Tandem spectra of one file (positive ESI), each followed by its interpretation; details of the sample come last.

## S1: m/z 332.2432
**strong, 40-100%** 269.175 [C15H25O4+ loss of C2H9NO]
**medium, 10-40%** 195.174 [C13H23O+] / 251.164 [C15H23O3+ loss of C2H11NO2] / 283.190 [C16H27O4+ loss of CH7NO]
**weak, 0-10%** 58.065 / 91.054 [C7H7+] / 95.085 / 111.044 [C6H7O2+] / 121.101 / 163.148 / 173.132 / 177.164 / 187.148 / 202.078 / 205.159 / 223.169 [C14H23O2+] / 233.154 / 240.269
Composition C17H34NO5+; not identified further. Estimated probability 1.00. Eluted at 587 s.

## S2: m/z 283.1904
**strong, 40-100%** 111.044 [C6H7O2+] / 195.174 [C13H23O+ loss of C3H4O3] / 251.164 [C15H23O3+ loss of CH4O] / 269.175 [C15H25O4+ loss of CH2]
**medium, 10-40%** 81.070 [C6H9+] / 95.086 [C7H11+] / 177.164 [C13H21+] / 187.148 [C14H19+ loss of C2H8O4] / 202.078 / 205.159 [C14H21O+ loss of C2H6O3] / 223.169 [C14H23O2+ loss of C2H4O2] / 283.190 [C16H27O4+ precursor]
**weak, 0-10%** 93.070 [C7H9+] / 107.086 [C8H11+] / 109.101 [C8H13+] / 121.101 [C9H13+] / 163.148 [C12H19+] / 233.154 [C15H21O2+ loss of CH6O2]
Composition C16H27O4+; not identified further. Estimated probability 0.99. Co-elutes with S1, which gives this ion as a fragment: possibly formed in the source. Eluted at 588 s.

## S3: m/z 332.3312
**strong, 40-100%** 332.331 [C23H42N+ precursor]
**medium, 10-40%** 91.054 [C7H7+] / 240.268 [C16H34N+ loss of C7H8]
**weak, 0-10%** 58.065 [C3H8N+] / 195.174 / 202.078 / 251.164 / 269.175 / 283.190
Benzyl-dimethyl-tetradecylammonium, CCCCCCCCCCCCCC[N+](C)(C)Cc1ccccc1 or a close isomer (C23H42N, [M]+). Class: Benzene and substituted derivatives. Estimated probability 0.94. Eluted at 589 s.
Candidates for C23H42N [M]+, with the chance of each: Benzyl-dimethyl-tetradecylammonium, CCCCCCCCCCCCCC[N+](C)(C)Cc1ccccc1 0.94; something else 0.06

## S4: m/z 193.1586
**strong, 40-100%** 193.159 [C13H21O+ precursor]
**medium, 10-40%** 95.085 [C7H11+ loss of C6H10O] / 109.101 [C8H13+ loss of C5H8O] / 119.085 [C9H11+ loss of C4H10O] / 133.101 [C10H13+ loss of C3H8O] / 147.117 [C11H15+ loss of C2H6O] / 151.112 [C10H15O+ loss of C3H6] / 175.112 / 175.148 [C13H19+ loss of H2O]
**weak, 0-10%** 81.070 [C6H9+] / 105.070 [C8H9+ loss of C5H12O] / 107.085 [C8H11+ loss of C5H10O] / 121.101 [C9H13+ loss of C4H8O] / 123.081 [C8H11O+ loss of C5H10] / 123.117 [C9H15+ loss of C4H6O] / 135.117 [C10H15+ loss of C3H6O] / 137.060 / 137.096 [C9H13O+ loss of C4H8]
Composition C13H21O+; not identified further. Estimated probability 1.00. Eluted at 590 s.

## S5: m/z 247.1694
**strong, 40-100%** 247.169 [C16H23O2+ precursor]
**medium, 10-40%** 145.101 [C11H13+] / 159.117 [C12H15+ loss of C4H8O2] / 191.107 [C12H15O2+ loss of C4H8] / 201.164 [C15H21+ loss of CH2O2] / 202.078
**weak, 0-10%** 107.085 [C8H11+] / 119.086 [C9H11+] / 124.087 / 131.086 [C10H11+] / 133.101 [C10H13+] / 163.112 [C11H15O+ loss of C5H8O] / 173.096 [C12H13O+ loss of C4H10O] / 173.132 [C13H17+ loss of C3H6O2] / 177.091 [C11H13O2+ loss of C5H10] / 205.122 [C13H17O2+ loss of C3H6] / 219.174 [C15H23O+ loss of CO] / 229.158 [C16H21O+ loss of H2O]
Composition C16H23O2+; not identified further. Estimated probability 1.00. Eluted at 592 s.

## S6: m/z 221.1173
**strong, 40-100%** 165.055 [C9H9O3+ loss of C4H8] / 179.107 [C11H15O2+ loss of C2H2O] / 221.117 [C13H17O3+ precursor]
**medium, 10-40%** 57.070 [C4H9+] / 161.096 [C11H13O+ loss of C2H4O2] / 202.078 / 203.107 [C13H15O2+ loss of H2O]
**weak, 0-10%** 95.085 [C7H11+] / 109.101 [C8H13+] / 121.101 [C9H13+] / 123.081 [C8H11O+ loss of C5H6O2] / 133.101 [C10H13+ loss of C3H4O3] / 137.060 [C8H9O2+ loss of C5H8O] / 147.117 [C11H15+ loss of C2H2O3] / 161.132 / 175.112 [C12H15O+ loss of CH2O2] / 193.123 [C12H17O2+ loss of CO] / 203.180
Composition C13H17O3+; not identified further. Estimated probability 1.00. Eluted at 596 s.

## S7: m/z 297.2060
**strong, 40-100%** 195.174 [C13H23O+] / 202.078 / 265.180 [C16H25O3+ loss of CH4O] / 283.190 [C16H27O4+ loss of CH2]
**medium, 10-40%** 81.070 [C6H9+] / 83.086 [C6H11+] / 95.085 [C7H11+] / 97.065 [C6H9O+] / 109.101 [C8H13+] / 121.101 [C9H13+] / 123.117 [C9H15+] / 125.060 [C7H9O2+] / 135.117 [C10H15+] / 177.164 [C13H21+] / 223.169 [C14H23O2+ loss of C3H6O2] / 237.185 [C15H25O2+ loss of C2H4O2] / 247.169 [C16H23O2+ loss of CH6O2] / 297.206 [C17H29O4+ precursor]
Tentative composition C17H29O4+. Estimated probability 0.80. Eluted at 597 s.

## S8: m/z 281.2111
**strong, 40-100%** 249.185 [C16H25O2+ loss of CH4O] / 281.211 [C17H29O3+ precursor]
**medium, 10-40%** 202.078 / 221.190 [C15H25O+ loss of C2H4O2] / 249.149 / 263.201 [C17H27O2+ loss of H2O]
**weak, 0-10%** 81.070 [C6H9+] / 95.049 [C6H7O+] / 95.086 [C7H11+] / 109.101 [C8H13+] / 121.101 [C9H13+] / 123.080 [C8H11O+] / 135.117 [C10H15+] / 137.096 [C9H13O+] / 147.117 [C11H15+] / 203.180 [C15H23+ loss of C2H6O3] / 207.138 [C13H19O2+ loss of C4H10O] / 231.174 [C16H23O+ loss of CH6O2]
Composition C17H29O3+; not identified further. Estimated probability 1.00. Eluted at 597 s.

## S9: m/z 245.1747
**strong, 40-100%** 149.132 [C11H17+ loss of C2H8O4] / 167.143 [C11H19O+ loss of C2H6O3] / 245.175 [C13H25O4+ precursor]
**medium, 10-40%** 69.070 [C5H9+] / 81.070 [C6H9+] / 83.085 [C6H11+] / 93.070 [C7H9+] / 107.085 [C8H11+] / 159.117 [C12H15+ loss of CH10O4] / 177.127 [C12H17O+ loss of CH8O3] / 199.169 [C12H23O2+ loss of CH2O2] / 202.078 / 231.159 [C12H23O4+ loss of CH2]
**weak, 0-10%** 95.085 [C7H11+] / 97.065 [C6H9O+] / 111.080 [C7H11O+] / 135.117 [C10H15+] / 195.138 [C12H19O2+ loss of CH6O2]
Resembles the [M+H]+ spectrum of Dodecanedioic acid (O=C(O)CCCCCCCCCCC(=O)O, m/z 231.1591); the precursor differs by +CH2. Ion C13H25O4+, neutral C13H24O4. Probably one more CH2 (methylated form or homolog); the site is not known. Treat the relationship as a lead only. Eluted at 601 s.

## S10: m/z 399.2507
**strong, 40-100%** 57.070 [C4H9+ from *CCCC] / 199.073 [C6H16O5P+] / 299.162 [C12H28O6P+ from *OP(=O)(OCCOCCCC)OCCOCCCC]
**medium, 10-40%** 55.054 [C4H7+] / 83.086 [C6H11+] / 101.096 [C6H13O+ from *CCOCCCC] / 143.010 [C2H8O5P+] / 399.251 [C18H40O7P+ precursor]
**weak, 0-10%** 59.049 [C3H7O+] / 98.984 [H4O4P+] / 125.000 [C2H6O4P+] / 142.123 / 199.097 / 202.078 / 203.083 / 225.089 / 243.099 [C8H20O6P+] / 296.295
[M+H]+ of C18H39O7P: Tri(butoxyethyl)phosphate, CCCCOCCOP(=O)(OCCOCCCC)OCCOCCCC. Class: Organic phosphoric acids and derivatives. Estimated probability 0.97. Eluted at 601 s.
Candidates for C18H39O7P [M+H]+, with the chance of each: Tri(butoxyethyl)phosphate, CCCCOCCOP(=O)(OCCOCCCC)OCCOCCCC 0.97; something else 0.03

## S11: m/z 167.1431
**strong, 40-100%** 149.132 [C11H17+ loss of H2O] / 167.143 [C11H19O+ precursor]
**medium, 10-40%** 69.070 [C5H9+ loss of C6H10O] / 83.085 [C6H11+ loss of C5H8O] / 84.960 / 93.070 [C7H9+ loss of C4H10O] / 107.085 [C8H11+ loss of C3H8O] / 111.080 [C7H11O+ loss of C4H8]
**weak, 0-10%** 55.054 [C4H7+] / 67.054 [C5H7+] / 71.049 [C4H7O+ loss of C7H12] / 81.070 [C6H9+ loss of C5H10O] / 95.085 [C7H11+ loss of C4H8O] / 97.065 [C6H9O+ loss of C5H10] / 109.101 [C8H13+ loss of C3H6O] / 121.101 [C9H13+ loss of C2H6O] / 123.117 [C9H15+ loss of C2H4O] / 125.096 [C8H13O+ loss of C3H6]
Composition C11H19O+; not identified further. Estimated probability 1.00. May be an in-source fragment of S9. Eluted at 601 s.

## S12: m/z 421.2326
**strong, 40-100%** 421.232 [C18H39NaO7P+ precursor]
**medium, 10-40%** 146.982 [C2H5NaO4P+] / 321.144 [C12H27NaO6P+]
**weak, 0-10%** 141.089 / 202.078 / 203.044 [C6H13NaO4P+] / 221.055 [C6H15NaO5P+]
C18H39NaO7P+; most likely C18H39O7P as [M+Na]+. No structure assigned. Estimated probability 1.00. Eluted at 601 s.
Candidates for C18H39O7P [M+Na]+, with the chance of each: Tri(butoxyethyl)phosphate, CCCCOCCOP(=O)(OCCOCCCC)OCCOCCCC 0.17; something else 0.83

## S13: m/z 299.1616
**strong, 40-100%** 57.070 [C4H9+] / 101.096 [C6H13O+] / 199.073 [C6H16O5P+] / 202.078 / 299.162 [C12H28O6P+ precursor]
**medium, 10-40%** 55.054 [C4H7+] / 83.085 [C6H11+] / 143.010 [C2H8O5P+]
**weak, 0-10%** 59.049 [C3H7O+] / 69.070 / 95.086 / 98.984 [H4O4P+] / 109.101 / 125.000 / 142.122 / 203.081 / 203.180 / 249.186
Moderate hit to Bis(2-butoxyethyl) hydrogen phosphate, CCCCOCCOP(=O)(O)OCCOCCCC; C12H27O6P as [M+H]+. The formula is firmer than the structure. Co-elutes with S10, which gives this ion as a fragment: possibly formed in the source. Eluted at 602 s.

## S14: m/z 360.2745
**strong, 40-100%** 202.078 / 265.216 [C17H29O2+ loss of C2H9NO3] / 279.195 [C17H27O3+ loss of C2H11NO2] / 311.222 [C18H31O4+ loss of CH7NO]
**medium, 10-40%** 81.070 [C6H9+] / 95.085 [C7H11+] / 109.101 [C8H13+] / 121.101 [C9H13+] / 135.117 [C10H15+] / 151.112 [C10H15O+] / 215.179 [C16H23+] / 233.190 [C16H25O+] / 235.205 [C16H27O+] / 251.201 [C16H27O2+] / 261.185 [C17H25O2+ loss of C2H13NO3] / 297.205 [C17H29O4+ loss of C2H9NO] / 329.233 [C18H33O5+ loss of CH5N] / 343.248 [C19H35O5+ loss of NH3]
C19H38NO5+; most likely C19H34O5 as [M+NH4]+. No structure assigned. Estimated probability 0.97. Eluted at 602 s.

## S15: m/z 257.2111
**strong, 40-100%** 95.086 [C7H11+] / 243.195 [C14H27O3+ loss of CH2]
**medium, 10-40%** 81.070 [C6H9+] / 83.086 [C6H11+] / 97.101 [C7H13+] / 109.101 [C8H13+] / 123.117 [C9H15+] / 179.179 [C13H23+ loss of C2H6O3] / 189.164 [C14H21+ loss of CH8O3] / 202.078
**weak, 0-10%** 67.054 [C5H7+] / 69.070 [C5H9+] / 71.049 [C4H7O+] / 107.085 [C8H11+] / 133.101 [C10H13+] / 197.190 [C13H25O+ loss of C2H4O2] / 207.174 [C14H23O+ loss of CH6O2] / 225.185 [C14H25O2+ loss of CH4O]
C15H29O3+; most likely C15H28O3 as [M+H]+. No structure assigned. Estimated probability 0.98. Eluted at 605 s.
Candidates for C15H28O3 [M+H]+, with the chance of each: methyl 12-oxotetradecanoate, CCC(=O)CCCCCCCCCCC(=O)OC 0.15; something else 0.85

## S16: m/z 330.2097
**strong, 40-100%** 169.105 [C10H17S+] / 229.126 [C12H21O2S+] / 246.152 [C12H24NO2S+ loss of C5H8O] / 270.188 [C15H28NOS+ loss of C2H4O2]
**medium, 10-40%** 57.070 [C4H9+] / 186.131 [C10H20NS+] / 202.078 / 330.211 [C17H32NO3S+ precursor]
**weak, 0-10%** 85.065 [C5H9O+] / 102.091 [C5H12NO+] / 127.058 [C7H11S+] / 135.117 [C10H15+] / 157.105 / 203.083 / 215.110 [C11H19O2S+] / 263.202 / 284.194 / 298.184
C17H32NO3S+; most likely C17H31NO3S as [M+H]+. No structure assigned. Estimated probability 0.90. Eluted at 605 s.

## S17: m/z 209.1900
**strong, 40-100%** 209.190 [C14H25O+ precursor]
**medium, 10-40%** 57.070 [C4H9+] / 83.049 [C5H7O+] / 85.065 [C5H9O+] / 95.086 [C7H11+] / 97.065 [C6H9O+] / 107.085 [C8H11+] / 109.101 [C8H13+] / 121.101 [C9H13+ loss of C5H12O] / 135.117 [C10H15+ loss of C4H10O] / 191.180 [C14H23+ loss of H2O] / 202.078
**weak, 0-10%** 69.070 [C5H9+] / 81.070 [C6H9+] / 83.086 [C6H11+] / 93.070 [C7H9+] / 111.080 [C7H11O+ loss of C7H14] / 149.133 [C11H17+ loss of C3H8O]
Composition C14H25O+; not identified further. Estimated probability 1.00. Eluted at 606 s.

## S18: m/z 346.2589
**strong, 40-100%** 283.190 [C16H27O4+ loss of C2H9NO]
**medium, 10-40%** 209.190 [C14H25O+] / 237.185 [C15H25O2+] / 265.180 [C16H25O3+ loss of C2H11NO2] / 297.206 [C17H29O4+ loss of CH7NO]
**weak, 0-10%** 81.070 / 95.086 / 109.101 / 111.044 [C6H7O2+] / 121.101 / 135.117 / 187.148 / 191.180 / 201.164 / 202.078 / 219.174 / 229.159 / 247.169
Composition C18H36NO5+; not identified further. Estimated probability 1.00. Eluted at 607 s.

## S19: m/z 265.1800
**strong, 40-100%** 81.070 [C6H9+] / 95.085 [C7H11+] / 111.044 [C6H7O2+] / 202.078 / 265.179 [C16H25O3+ precursor]
**medium, 10-40%** 67.054 [C5H7+] / 83.049 [C5H7O+] / 83.085 [C6H11+] / 93.070 [C7H9+] / 107.085 [C8H11+] / 109.101 [C8H13+] / 121.101 [C9H13+] / 123.117 [C9H15+] / 133.101 [C10H13+] / 135.117 [C10H15+] / 209.190 [C14H25O+ loss of C2O2] / 215.179 / 237.185 [C15H25O2+ loss of CO]
Composition C16H25O3+; not identified further. Estimated probability 0.99. Eluted at 608 s.

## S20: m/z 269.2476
**strong, 40-100%** 69.070 [C5H9+] / 109.101 [C8H13+] / 123.117 [C9H15+] / 137.132 [C10H17+] / 202.078 / 269.247 [C17H33O2+ precursor]
**medium, 10-40%** 83.085 [C6H11+] / 95.085 [C7H11+] / 97.101 [C7H13+] / 111.117 [C8H15+] / 121.101 [C9H13+] / 127.112 [C8H15O+] / 135.117 [C10H15+] / 149.132 / 151.148 [C11H19+] / 163.148 / 191.179 [C14H23+ loss of C3H10O2] / 233.226 [C17H29+ loss of 2 H2O]
C17H33O2+; most likely C17H32O2 as [M+H]+. No structure assigned. Estimated probability 0.94. Eluted at 609 s.

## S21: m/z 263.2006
**strong, 40-100%** 263.200 [C17H27O2+ precursor]
**medium, 10-40%** 95.085 [C7H11+] / 202.078 / 235.206 [C16H27O+ loss of CO]
**weak, 0-10%** 81.070 [C6H9+] / 93.070 [C7H9+] / 107.086 [C8H11+] / 109.101 [C8H13+] / 121.101 [C9H13+] / 123.080 [C8H11O+] / 123.117 [C9H15+] / 133.101 [C10H13+] / 135.117 [C10H15+] / 151.112 [C10H15O+] / 165.127 [C11H17O+ loss of C6H10O] / 217.195 [C16H25+ loss of CH2O2] / 227.180 [C17H23+ loss of 2 H2O] / 245.190 [C17H25O+ loss of H2O]
Composition C17H27O2+; not identified further. Estimated probability 1.00. Eluted at 612 s.

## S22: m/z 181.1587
**strong, 40-100%** 163.148 [C12H19+ loss of H2O] / 181.159 [C12H21O+ precursor]
**medium, 10-40%** 69.070 [C5H9+] / 81.070 [C6H9+] / 83.085 [C6H11+ loss of C6H10O] / 93.070 [C7H9+ loss of C5H12O] / 95.085 [C7H11+ loss of C5H10O] / 97.065 [C6H9O+ loss of C6H12] / 97.101 [C7H13+ loss of C5H8O] / 107.085 [C8H11+ loss of C4H10O] / 121.101 [C9H13+ loss of C3H8O] / 123.080 [C8H11O+ loss of C4H10]
**weak, 0-10%** 55.054 [C4H7+] / 71.049 [C4H7O+] / 109.101 [C8H13+ loss of C4H8O] / 111.080 [C7H11O+ loss of C5H10] / 135.117 [C10H15+ loss of C2H6O] / 163.112
Composition C12H21O+; not identified further. Estimated probability 1.00. Eluted at 621 s.

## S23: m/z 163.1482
**strong, 40-100%** 163.148 [C12H19+ precursor]
**medium, 10-40%** 81.070 [C6H9+ loss of C6H10] / 93.070 [C7H9+ loss of C5H10] / 107.085 [C8H11+ loss of C4H8] / 121.101 [C9H13+ loss of C3H6]
**weak, 0-10%** 55.054 [C4H7+] / 67.054 [C5H7+ loss of C7H12] / 69.070 [C5H9+ loss of C7H10] / 79.054 [C6H7+ loss of C6H12] / 83.086 [C6H11+ loss of C6H8] / 95.086 [C7H11+ loss of C5H8] / 105.033 / 105.070 [C8H9+ loss of C4H10] / 119.086 [C9H11+ loss of C3H8] / 121.065 / 135.080 / 135.117 [C10H15+ loss of C2H4] / 145.101
Composition C12H19+; not identified further. Estimated probability 1.00. Eluted at 622 s.

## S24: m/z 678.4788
**strong, 40-100%** 202.078
**medium, 10-40%** 89.060 [C4H9O2+] / 133.086 [C6H13O3+] / 203.082
**weak, 0-10%** 85.101 [C6H13+] / 117.113 / 121.065 / 177.112 [C8H17O4+] / 190.091 / 227.127 / 234.793 / 247.206 [C17H27O+] / 291.232 [C19H31O2+] / 311.259 [C19H35O3+] / 575.589 / 585.426 / 661.453 [C35H65O11+ loss of NH3] / 678.479 [C35H68NO11+ precursor]
C35H68NO11+; most likely C35H64O11 as [M+NH4]+. No structure assigned. Estimated probability 0.94. Eluted at 623 s.
Candidates for C35H64O11 [M+NH4]+, with the chance of each: CCCCCCCCCc1ccc(OCCOCCOCCOCCOCCOCCOCCOCCOCCOCCO)cc1 0.17; CCCCCCC(C)(C)c1ccc(OCCOCCOCCOCCOCCOCCOCCOCCOCCOCCO)cc1 0.04; something else 0.79

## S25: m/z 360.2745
**strong, 40-100%** 297.206 [C17H29O4+ loss of C2H9NO]
**medium, 10-40%** 202.078 / 223.206 [C15H27O+] / 251.200 [C16H27O2+] / 279.195 [C17H27O3+ loss of C2H11NO2] / 311.222 [C18H31O4+ loss of CH7NO]
**weak, 0-10%** 81.070 / 95.086 / 107.085 / 109.101 / 111.044 [C6H7O2+] / 121.101 / 123.117 / 203.083 / 205.195 / 215.179 / 233.190 / 261.185 [C17H25O2+ loss of C2H13NO3]
C19H38NO5+; most likely C19H34O5 as [M+NH4]+. No structure assigned. Estimated probability 0.97. Eluted at 624 s.

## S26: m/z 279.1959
**strong, 40-100%** 81.070 [C6H9+] / 95.085 [C7H11+] / 111.044 [C6H7O2+] / 202.078 / 279.195 [C17H27O3+ precursor]
**medium, 10-40%** 67.054 [C5H7+] / 69.070 [C5H9+] / 83.049 [C5H7O+] / 93.070 [C7H9+] / 97.101 [C7H13+] / 107.086 [C8H11+] / 109.101 [C8H13+] / 121.101 [C9H13+] / 123.117 [C9H15+] / 133.101 [C10H13+] / 135.117 [C10H15+] / 223.205 [C15H27O+ loss of C2O2] / 251.200 [C16H27O2+ loss of CO]
Composition C17H27O3+; not identified further. Estimated probability 0.99. Possibly an in-source product of S25. Eluted at 625 s.

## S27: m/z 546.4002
**strong, 40-100%** 202.078
**medium, 10-40%** 89.060 / 133.086 / 203.082 / 529.373 [C29H53O8+ loss of NH3]
**weak, 0-10%** 71.086 [C5H11+] / 85.101 / 133.827 / 135.117 / 149.096 / 165.091 [C10H13O2+] / 177.113 / 200.207 / 247.206 [C17H27O+] / 291.232 [C19H31O2+] / 391.748 / 403.233 [C20H35O8+] / 546.396 [C29H56NO8+ precursor]
C29H56NO8+; most likely C29H52O8 as [M+NH4]+. No structure assigned. Estimated probability 0.99. Eluted at 627 s.
Candidates for C29H52O8 [M+NH4]+, with the chance of each: CCCCCCC(C)(C)c1ccc(OCCOCCOCCOCCOCCOCCOCCO)cc1 0.10; CCCCCCCCCc1ccc(OCCOCCOCCOCCOCCOCCOCCO)cc1 0.10; something else 0.80

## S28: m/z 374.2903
**strong, 40-100%** 293.211 [C18H29O3+ loss of C2H11NO2] / 311.222 [C18H31O4+ loss of C2H9NO]
**medium, 10-40%** 202.078 / 237.221 [C16H29O+] / 265.216 [C17H29O2+] / 325.237 [C19H33O4+ loss of CH7NO]
**weak, 0-10%** 81.070 / 85.028 / 93.070 / 95.085 [C7H11+] / 109.101 / 111.044 [C6H7O2+] / 121.101 / 135.117 / 203.082 / 219.211 / 247.206 / 275.201 [C18H27O2+ loss of C2H13NO3]
Composition C20H40NO5+; not identified further. Estimated probability 0.99. Eluted at 640 s.

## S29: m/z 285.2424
**strong, 40-100%** 202.078 / 271.227 [C16H31O3+ loss of CH2]
**medium, 10-40%** 57.070 [C4H9+] / 69.070 [C5H9+] / 71.086 [C5H11+] / 81.070 [C6H9+] / 83.086 [C6H11+] / 85.065 [C5H9O+] / 95.085 [C7H11+] / 97.101 [C7H13+] / 99.080 [C6H11O+] / 109.101 [C8H13+] / 111.117 [C8H15+] / 123.117 [C9H15+] / 207.211 [C15H27+ loss of C2H6O3] / 217.195 [C16H25+ loss of CH8O3] / 225.222 [C15H29O+ loss of C2H4O2] / 235.206 [C16H27O+ loss of CH6O2]
C17H33O3+; most likely C17H32O3 as [M+H]+. No structure assigned. Estimated probability 0.91. Eluted at 643 s.
Candidates for C17H32O3 [M+H]+, with the chance of each: methyl 12-oxohexadecanoate, CCCCC(=O)CCCCCCCCCCC(=O)OC 0.10; methyl 11-oxohexadecanoate, CCCCCC(=O)CCCCCCCCCC(=O)OC 0.03; something else 0.87

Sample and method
Listed for the study as a whole: Synechococcus, environmental samples
Acquired on: Orbitrap Exploris 480
Method: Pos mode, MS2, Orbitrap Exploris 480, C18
Material: marine DOM extract only
Data set: DOM Interlab Ring Trial LCMS - Lab 26
Repository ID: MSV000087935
